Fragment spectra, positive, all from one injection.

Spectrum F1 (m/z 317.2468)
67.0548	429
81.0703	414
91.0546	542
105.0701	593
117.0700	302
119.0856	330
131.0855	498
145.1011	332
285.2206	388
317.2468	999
Fragment formulas: 285.2206 C20H29O+, 131.0855 C10H11+, 105.0701 C8H9+, 91.0546 C7H7+, 81.0703 C6H9+, 67.0548 C5H7+. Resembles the [M+H-H2O]+ spectrum of FA 20:4;O (m/z 303.2319); the precursor differs by +CH2. That gives C21H33O2+. Most simply one more CH2 (methylated form or homolog), position undetermined. The scaffold is a hypothesis. tR 3.2 min.

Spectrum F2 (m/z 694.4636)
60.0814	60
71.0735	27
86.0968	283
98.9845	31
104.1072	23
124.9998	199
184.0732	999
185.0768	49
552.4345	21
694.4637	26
Fragments: 184.0732 C5H15NO4P+, 86.0968 C5H12N+. [M]+ of PC 27:1;O2, C35H69NO10P. tR 3.1 min.

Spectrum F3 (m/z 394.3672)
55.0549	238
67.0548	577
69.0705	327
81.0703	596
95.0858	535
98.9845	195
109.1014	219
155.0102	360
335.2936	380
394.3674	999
Peaks explained: 81.0703 C6H9+, 67.0548 C5H7+. Ion C25H48NO2+, likely [M]+ of C25H48NO2; structure open. tR 3.1 min.

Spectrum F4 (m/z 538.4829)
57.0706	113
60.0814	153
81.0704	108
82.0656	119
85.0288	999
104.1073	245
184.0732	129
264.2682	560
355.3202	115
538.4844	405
Fragments: 264.2682 C18H34N+, 104.1073 C5H14NO+, 85.0288 C4H5O2+, 60.0814 C3H10N+. The ion is C33H64NO4+. tR 3.5 min.

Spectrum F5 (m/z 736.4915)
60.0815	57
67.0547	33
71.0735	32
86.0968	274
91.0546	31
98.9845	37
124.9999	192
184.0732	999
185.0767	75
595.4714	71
Fragments: 184.0732 C5H15NO4P+, 124.9999 C2H6O4P+, 86.0968 C5H12N+. The ion is C41H71NO8P+. Likely class: Glycerophospholipids. tR 3.6 min.

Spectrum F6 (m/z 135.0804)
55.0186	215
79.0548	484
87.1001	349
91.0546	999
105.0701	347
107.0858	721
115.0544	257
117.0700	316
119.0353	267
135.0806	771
Main product ions: 107.0858 C8H11+, 105.0701 C8H9+, 91.0546 C7H7+, 79.0548 C6H7+. Formula only (level 4): ion C9H11O+; adduct uncertain. tR 3.4 min.

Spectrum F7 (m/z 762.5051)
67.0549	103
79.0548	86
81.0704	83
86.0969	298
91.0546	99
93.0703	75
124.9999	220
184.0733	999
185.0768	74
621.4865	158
The ion is C41H74NNaO8P+. Another ion of the same compound would help confirm this. tR 3.6 min.

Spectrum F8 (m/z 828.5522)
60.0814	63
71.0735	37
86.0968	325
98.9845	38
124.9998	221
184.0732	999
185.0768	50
Fragment formulas: 184.0732 C5H15NO4P+, 124.9998 C2H6O4P+, 86.0968 C5H12N+. PC 40:9, C48H78NO8P, [M+H]+; phosphatidylcholine by its class-specific fragments. tR 3.5 min.

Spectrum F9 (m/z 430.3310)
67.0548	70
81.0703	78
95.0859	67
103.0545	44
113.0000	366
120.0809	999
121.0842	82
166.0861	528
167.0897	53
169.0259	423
Assigned ions: 166.0861 C9H12NO2+, 120.0809 C8H10N+, 81.0703 C6H9+, 67.0548 C5H7+. Ion C27H44NO3+, likely [M+H]+ of C27H43NO3; structure open. Likely class: Carboxylic acids and derivatives. tR 3.3 min.

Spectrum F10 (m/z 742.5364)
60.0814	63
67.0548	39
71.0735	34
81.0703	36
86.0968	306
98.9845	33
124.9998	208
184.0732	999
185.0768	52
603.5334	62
Assigned ions: 603.5334 C39H71O4+, 184.0732 C5H15NO4P+, 124.9998 C2H6O4P+, 86.0968 C5H12N+, 60.0814 C3H10N+. The ion is C41H77NO8P+. tR 3.7 min.

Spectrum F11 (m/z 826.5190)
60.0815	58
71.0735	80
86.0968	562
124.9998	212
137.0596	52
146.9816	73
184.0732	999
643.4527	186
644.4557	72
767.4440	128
Fragment formulas: 146.9816 C2H5NaO4P+, 86.0968 C5H12N+. The ion is C42H78NNaO11P+. Likely class: Glycerophospholipids. tR 3.3 min.

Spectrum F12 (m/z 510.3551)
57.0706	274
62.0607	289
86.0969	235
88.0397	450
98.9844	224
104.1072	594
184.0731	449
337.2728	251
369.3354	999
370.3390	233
Assigned ions: 369.3354 C23H45O3+, 184.0731 C5H15NO4P+, 104.1072 C5H14NO+, 88.0397 C3H6NO2+, 62.0607 C2H8NO+, 57.0706 C4H9+. The ion is C25H53NO7P+. Likely class: Glycerophospholipids. tR 3.2 min.

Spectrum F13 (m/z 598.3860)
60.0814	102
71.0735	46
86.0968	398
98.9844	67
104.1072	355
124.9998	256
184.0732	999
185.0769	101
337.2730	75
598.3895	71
Fragment formulas: 184.0732 C5H15NO4P+, 86.0968 C5H12N+. Level 3: LPC 24:5 | C32H56NO7P | [M+H]+. Double-bond position and branching are not determined. tR 3.0 min.

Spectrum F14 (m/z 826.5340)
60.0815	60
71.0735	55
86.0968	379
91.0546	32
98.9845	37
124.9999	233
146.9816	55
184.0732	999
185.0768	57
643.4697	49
The ion is C46H78NNaO8P+. Likely class: Glycerophospholipids. Another ion of the same compound would help confirm this. tR 3.7 min.

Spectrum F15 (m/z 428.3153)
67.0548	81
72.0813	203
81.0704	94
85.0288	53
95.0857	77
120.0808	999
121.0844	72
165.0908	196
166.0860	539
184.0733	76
Ion C27H42NO3+, likely [M+H]+ of C27H41NO3; structure open. Likely class: Carboxylic acids and derivatives. tR 3.3 min.

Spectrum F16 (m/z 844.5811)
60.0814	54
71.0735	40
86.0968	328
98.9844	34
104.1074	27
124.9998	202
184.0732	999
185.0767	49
The ion is C47H84NNaO8P+. Likely class: Glycerophospholipids. Another ion of the same compound would help confirm this. tR 3.7 min.

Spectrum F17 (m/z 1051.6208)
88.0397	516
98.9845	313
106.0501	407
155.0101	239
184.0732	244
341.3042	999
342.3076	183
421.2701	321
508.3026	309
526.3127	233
Fragments: 341.3042 C21H41O3+, 184.0732 C5H15NO4P+, 155.0101 C3H8O5P+, 106.0501 C3H8NO3+, 98.9845 H4O4P+, 88.0397 C3H6NO2+. The ion is C48H97N2O18P2+. tR 3.2 min.

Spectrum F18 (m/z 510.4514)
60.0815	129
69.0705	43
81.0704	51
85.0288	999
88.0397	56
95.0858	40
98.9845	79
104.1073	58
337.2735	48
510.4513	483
Fragments: 337.2735 C21H37O3+, 104.1073 C5H14NO+, 88.0397 C3H6NO2+, 85.0288 C4H5O2+, 81.0704 C6H9+, 60.0815 C3H10N+. The ion is C31H60NO4+. Likely class: Fatty Acyls. tR 3.3 min.

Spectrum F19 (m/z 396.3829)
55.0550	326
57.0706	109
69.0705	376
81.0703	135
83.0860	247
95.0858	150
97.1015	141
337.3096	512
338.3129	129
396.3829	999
Fragments: 337.3096 C22H41O2+, 69.0705 C5H9+. Ion C25H50NO2+, likely [M]+ of C25H50NO2; structure open. tR 3.2 min.

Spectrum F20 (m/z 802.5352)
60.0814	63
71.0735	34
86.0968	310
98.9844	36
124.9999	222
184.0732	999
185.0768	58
Assigned ions: 184.0732 C5H15NO4P+, 124.9999 C2H6O4P+, 86.0968 C5H12N+, 60.0814 C3H10N+. phosphatidylcholine; PC 38:8; C46H76NO8P; [M+H]+. Sum composition; the individual chains are not resolved. tR 3.5 min.

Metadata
Organism or sample type: Mus musculus
Instrument: Q Exactive Plus
Study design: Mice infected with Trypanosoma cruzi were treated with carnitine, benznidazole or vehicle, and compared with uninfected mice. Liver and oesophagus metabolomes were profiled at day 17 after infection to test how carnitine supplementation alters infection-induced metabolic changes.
Health: acute Chagas disease
Time: 17 days after infection
Treatment: infected, carnitine
Material: liver
Strain: C3H/HeJ
Method: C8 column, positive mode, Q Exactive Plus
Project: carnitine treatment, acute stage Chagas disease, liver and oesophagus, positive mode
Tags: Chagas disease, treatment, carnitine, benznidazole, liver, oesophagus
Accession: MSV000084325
